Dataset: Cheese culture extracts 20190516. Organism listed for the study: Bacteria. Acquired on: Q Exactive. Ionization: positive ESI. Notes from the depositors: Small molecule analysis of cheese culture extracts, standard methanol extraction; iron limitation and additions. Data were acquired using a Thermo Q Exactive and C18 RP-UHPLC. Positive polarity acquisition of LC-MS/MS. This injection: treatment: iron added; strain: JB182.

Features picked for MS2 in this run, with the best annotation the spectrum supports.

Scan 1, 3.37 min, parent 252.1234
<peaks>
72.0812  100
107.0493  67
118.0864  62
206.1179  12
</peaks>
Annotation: Assigned ions: 206.1179 C12H16NO2+, 118.0864 C5H12NO2+, 107.0493 C7H7O+, 72.0812 C4H10N+. C13H18NO4+; most likely C13H17NO4 as [M+H]+. No structure assigned. (p = 1.00)

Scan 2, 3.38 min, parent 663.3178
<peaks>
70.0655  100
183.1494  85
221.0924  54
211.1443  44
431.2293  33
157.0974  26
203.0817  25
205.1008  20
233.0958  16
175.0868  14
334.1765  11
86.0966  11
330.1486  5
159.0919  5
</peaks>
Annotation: Fragment formulas: 183.1494 C10H19N2O+, 70.0655 C4H8N+. C31H47N6O8S+; most likely C31H46N6O8S as [M+H]+. No structure assigned. (p = 0.97)

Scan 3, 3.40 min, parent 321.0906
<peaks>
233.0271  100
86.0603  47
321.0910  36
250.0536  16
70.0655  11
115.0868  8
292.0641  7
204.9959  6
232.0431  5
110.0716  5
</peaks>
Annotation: Peaks explained: 250.0536 C12H12NO3S+, 233.0271 C12H9O3S+, 86.0603 C4H8NO+. Formula C15H16N2O4S ([M+H]+), rings plus double bonds: 9. No structure assigned.

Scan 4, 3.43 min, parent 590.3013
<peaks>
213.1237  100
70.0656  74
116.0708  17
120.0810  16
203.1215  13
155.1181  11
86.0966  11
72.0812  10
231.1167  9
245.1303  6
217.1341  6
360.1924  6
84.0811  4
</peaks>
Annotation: C29H44N5O6S+; most likely C29H43N5O6S as [M+H]+. No structure assigned. (p = 0.99).
Chance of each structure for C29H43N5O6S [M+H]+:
  CSCCC(NC(=O)C(N)C(C)C)C(=O)NC(Cc1ccccc1)C(=O)N1CCCC1C(=O)N1CCCC1C(=O)O (in silico) (0.15)
  none of these (0.85)

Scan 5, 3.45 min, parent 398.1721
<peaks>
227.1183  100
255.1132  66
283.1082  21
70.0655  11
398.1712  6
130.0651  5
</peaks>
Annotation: C21H24N3O5+; most likely C21H23N3O5 as [M+H]+. No structure assigned. Likely class: Carboxylic acids and derivatives. (p = 0.95)

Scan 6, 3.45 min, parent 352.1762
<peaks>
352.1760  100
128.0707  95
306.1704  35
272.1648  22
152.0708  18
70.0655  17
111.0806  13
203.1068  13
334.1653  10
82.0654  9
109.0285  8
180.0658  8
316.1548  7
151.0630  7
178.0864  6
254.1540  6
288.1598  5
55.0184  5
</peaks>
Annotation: Ion formula probably C18H26NO6+. (p = 0.78)

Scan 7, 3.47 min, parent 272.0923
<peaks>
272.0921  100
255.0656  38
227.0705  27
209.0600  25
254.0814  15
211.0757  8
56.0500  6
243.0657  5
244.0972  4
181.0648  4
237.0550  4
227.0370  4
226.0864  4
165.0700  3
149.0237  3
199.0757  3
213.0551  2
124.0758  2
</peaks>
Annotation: Assigned ions: 255.0656 C15H11O4+, 227.0705 C14H11O3+, 209.0600 C14H9O2+. Composition C15H14NO4+; not identified further. (p = 0.99)

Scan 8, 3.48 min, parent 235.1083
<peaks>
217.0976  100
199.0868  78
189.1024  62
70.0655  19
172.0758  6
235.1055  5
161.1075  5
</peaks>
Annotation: C12H15N2O3+; most likely C12H14N2O3 as [M+H]+. No structure assigned. (p = 0.93).
Chance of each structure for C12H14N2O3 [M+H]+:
  2-[(2-oxopiperidin-3-yl)amino]benzoic acid, O=C(O)c1ccccc1NC1CCCNC1=O (0.07)
  Kleboxymycin, O=C1c2cccc(O)c2NC(O)C2CCCN12 (0.03)
  none of these (0.90)

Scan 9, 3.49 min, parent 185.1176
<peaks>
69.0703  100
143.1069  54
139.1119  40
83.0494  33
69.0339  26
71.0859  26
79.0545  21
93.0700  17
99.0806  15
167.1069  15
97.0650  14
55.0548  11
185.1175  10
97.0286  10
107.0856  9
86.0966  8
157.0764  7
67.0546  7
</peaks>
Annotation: Composition C10H17O3+; not identified further. (p = 0.97)

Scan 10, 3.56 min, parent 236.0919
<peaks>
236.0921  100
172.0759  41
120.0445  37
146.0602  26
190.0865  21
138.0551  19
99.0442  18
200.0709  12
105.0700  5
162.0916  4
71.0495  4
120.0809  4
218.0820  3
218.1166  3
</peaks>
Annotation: C12H14NO4+; most likely C12H13NO4 as [M+H]+. No structure assigned. (p = 0.71)

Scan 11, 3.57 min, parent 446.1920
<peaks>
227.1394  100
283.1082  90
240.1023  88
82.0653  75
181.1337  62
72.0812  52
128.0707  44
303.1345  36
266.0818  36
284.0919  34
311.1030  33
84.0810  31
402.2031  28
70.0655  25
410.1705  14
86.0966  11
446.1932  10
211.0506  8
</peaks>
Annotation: Assigned ions: 283.1082 C16H15N2O3+, 240.1023 C15H14NO2+, 227.1394 C11H19N2O3+, 181.1337 C10H17N2O+, 82.0653 C5H8N+, 72.0812 C4H10N+. Ion C22H28N3O7+; neutral C22H27N3O7, RDBE 11; structure open.

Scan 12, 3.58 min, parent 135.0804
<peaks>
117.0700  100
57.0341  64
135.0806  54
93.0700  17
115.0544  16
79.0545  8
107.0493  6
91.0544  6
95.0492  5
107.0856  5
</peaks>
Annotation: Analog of cinnamaldehyde (O=CC=Cc1ccccc1); mass difference +2.0157, +H2. That gives C9H10O ([M+H]+). Most simply two more hydrogens (a reduced form), position undetermined. The scaffold is a hypothesis.

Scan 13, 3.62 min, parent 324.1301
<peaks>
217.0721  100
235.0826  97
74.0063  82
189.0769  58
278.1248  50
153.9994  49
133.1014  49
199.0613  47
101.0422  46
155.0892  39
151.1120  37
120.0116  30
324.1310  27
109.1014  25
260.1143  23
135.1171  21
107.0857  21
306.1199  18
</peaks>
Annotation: C13H26NO4S2+; most likely C13H25NO4S2 as [M+H]+. No structure assigned. Likely class: Carboxylic acids and derivatives. (p = 0.97).
Chance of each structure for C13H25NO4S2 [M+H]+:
  NC(CSSCCCCCCCCCC(=O)O)C(=O)O (in silico) (0.15)
  none of these (0.85)

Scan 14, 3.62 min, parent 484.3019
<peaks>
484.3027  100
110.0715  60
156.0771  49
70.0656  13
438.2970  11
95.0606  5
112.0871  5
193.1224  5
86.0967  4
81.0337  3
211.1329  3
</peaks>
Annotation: Fragment formulas: 156.0771 C6H10N3O2+, 110.0715 C5H8N3+. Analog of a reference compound (CCCCCCCCCCCC(=O)NC(Cc1c[nH]cn1)C(=O)O); mass difference +146.0579, +C6H10O4. Ion C24H42N3O7+, neutral C24H41N3O7. The link is tentative.

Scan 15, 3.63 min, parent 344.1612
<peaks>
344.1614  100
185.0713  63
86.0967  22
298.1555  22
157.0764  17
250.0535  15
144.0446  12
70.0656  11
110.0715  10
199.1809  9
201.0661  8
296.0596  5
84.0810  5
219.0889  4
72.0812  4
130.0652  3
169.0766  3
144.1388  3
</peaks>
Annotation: Composition C18H22N3O4+; not identified further. (p = 0.98)

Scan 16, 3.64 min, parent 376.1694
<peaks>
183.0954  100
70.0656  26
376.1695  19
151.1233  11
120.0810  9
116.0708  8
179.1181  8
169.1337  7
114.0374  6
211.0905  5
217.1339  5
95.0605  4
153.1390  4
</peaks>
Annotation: Main product ions: 183.0954 C9H15N2S+, 70.0656 C4H8N+. Ion formula probably C19H26N3O3S+. (p = 0.53)

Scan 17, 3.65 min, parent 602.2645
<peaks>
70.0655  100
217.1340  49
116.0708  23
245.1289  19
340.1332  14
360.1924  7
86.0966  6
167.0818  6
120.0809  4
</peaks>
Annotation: Assigned ions: 217.1340 C13H17N2O+, 116.0708 C5H10NO2+, 70.0655 C4H8N+. C29H40N5O7S+; most likely C29H39N5O7S as [M+H]+. No structure assigned. (p = 0.99).
Chance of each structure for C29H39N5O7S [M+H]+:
  CSCCC(NC(=O)C1CCC(=O)N1)C(=O)N1CCCC1C(=O)NC(Cc1ccccc1)C(=O)N1CCCC1C(=O)O (in silico) (0.21)
  none of these (0.79)

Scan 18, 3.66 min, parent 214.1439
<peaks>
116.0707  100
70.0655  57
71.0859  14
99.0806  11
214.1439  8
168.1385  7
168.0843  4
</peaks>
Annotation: Main product ions: 116.0707 C5H10NO2+, 71.0859 C5H11+, 70.0655 C4H8N+. Composition C11H20NO3+; not identified further. Possibly formed in the source. (p = 1.00)

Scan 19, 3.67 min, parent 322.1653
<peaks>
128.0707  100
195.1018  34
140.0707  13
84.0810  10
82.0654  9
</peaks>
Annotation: Composition C17H24NO5+; not identified further. (p = 0.99)

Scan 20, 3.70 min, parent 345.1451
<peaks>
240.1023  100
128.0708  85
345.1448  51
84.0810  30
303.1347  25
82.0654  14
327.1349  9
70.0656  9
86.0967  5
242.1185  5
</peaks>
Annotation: C18H21N2O5+; most likely C18H20N2O5 as [M+H]+. No structure assigned. (p = 0.77).
Chance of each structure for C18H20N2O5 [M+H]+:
  CC(=O)NC(CCCCNC1=CC(=O)c2ccccc2C1=O)C(=O)O (in silico) (0.16)
  CC(=O)NC(CCCCNC1=CC(=O)C(=O)c2ccccc21)C(=O)O (in silico) (0.05)
  none of these (0.79)

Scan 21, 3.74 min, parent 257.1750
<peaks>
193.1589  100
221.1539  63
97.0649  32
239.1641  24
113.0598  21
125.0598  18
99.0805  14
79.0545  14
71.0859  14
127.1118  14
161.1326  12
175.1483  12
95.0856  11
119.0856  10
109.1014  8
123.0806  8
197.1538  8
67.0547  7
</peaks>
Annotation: Fragments: 239.1641 C14H23O3+, 221.1539 C14H21O2+, 193.1589 C13H21O+, 125.0598 C7H9O2+, 113.0598 C6H9O2+, 97.0649 C6H9O+. Composition C14H25O4+; not identified further. (p = 1.00)

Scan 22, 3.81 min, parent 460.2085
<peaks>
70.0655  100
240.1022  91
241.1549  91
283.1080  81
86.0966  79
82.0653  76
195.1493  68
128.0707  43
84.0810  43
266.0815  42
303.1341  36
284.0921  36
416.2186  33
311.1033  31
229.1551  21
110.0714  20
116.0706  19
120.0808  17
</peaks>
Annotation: Peaks explained: 283.1080 C16H15N2O3+, 241.1549 C12H21N2O3+, 240.1022 C15H14NO2+, 86.0966 C5H12N+, 82.0653 C5H8N+, 70.0655 C4H8N+. Formula only (level 4): C23H29N3O7, [M+H]+.

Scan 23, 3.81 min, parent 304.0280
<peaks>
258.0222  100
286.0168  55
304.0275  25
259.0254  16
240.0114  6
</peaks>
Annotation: C14H10NO5S+; most likely C14H9NO5S as [M+H]+. No structure assigned. (p = 0.92)

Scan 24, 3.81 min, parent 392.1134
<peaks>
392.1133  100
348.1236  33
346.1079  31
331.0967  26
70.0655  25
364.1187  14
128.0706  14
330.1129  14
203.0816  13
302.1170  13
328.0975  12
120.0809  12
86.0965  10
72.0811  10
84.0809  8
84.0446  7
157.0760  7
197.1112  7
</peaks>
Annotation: Assigned ions: 348.1236 C21H18NO4+, 346.1079 C21H16NO4+. Composition C22H18NO6+; not identified further. (p = 0.99)

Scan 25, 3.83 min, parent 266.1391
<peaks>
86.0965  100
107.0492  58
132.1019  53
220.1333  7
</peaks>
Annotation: Composition C14H20NO4+; not identified further. Likely class: Carboxylic acids and derivatives. (p = 1.00)

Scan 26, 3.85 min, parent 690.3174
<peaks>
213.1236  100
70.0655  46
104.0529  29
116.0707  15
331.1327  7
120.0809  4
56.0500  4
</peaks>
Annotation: Composition C33H48N5O9S+; not identified further. Likely class: Polypeptides. (p = 0.93)

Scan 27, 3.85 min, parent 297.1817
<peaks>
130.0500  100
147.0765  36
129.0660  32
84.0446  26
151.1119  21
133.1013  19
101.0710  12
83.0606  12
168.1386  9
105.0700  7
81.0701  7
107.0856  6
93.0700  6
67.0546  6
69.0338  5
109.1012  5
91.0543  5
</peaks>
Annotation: C15H25N2O4+; most likely C15H24N2O4 as [M+H]+. No structure assigned. (p = 0.74)

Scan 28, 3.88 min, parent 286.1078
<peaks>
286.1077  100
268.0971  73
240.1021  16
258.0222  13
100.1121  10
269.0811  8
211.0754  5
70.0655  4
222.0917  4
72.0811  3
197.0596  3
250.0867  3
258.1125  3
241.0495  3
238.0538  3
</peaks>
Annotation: Fragments: 269.0811 C16H13O4+, 268.0971 C16H14NO3+, 240.1021 C15H14NO2+, 211.0754 C14H11O2+. C16H16NO4+; most likely C16H15NO4 as [M+H]+. No structure assigned. (p = 0.71)

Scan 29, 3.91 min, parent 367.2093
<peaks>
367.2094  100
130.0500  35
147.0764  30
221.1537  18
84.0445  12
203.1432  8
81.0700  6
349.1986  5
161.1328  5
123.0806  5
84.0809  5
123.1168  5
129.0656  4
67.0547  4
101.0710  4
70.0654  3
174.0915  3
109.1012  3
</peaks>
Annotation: C16H27N6O4+ fits the precursor and fragments; [M+H]+ of C16H26N6O4. Structure not assigned.
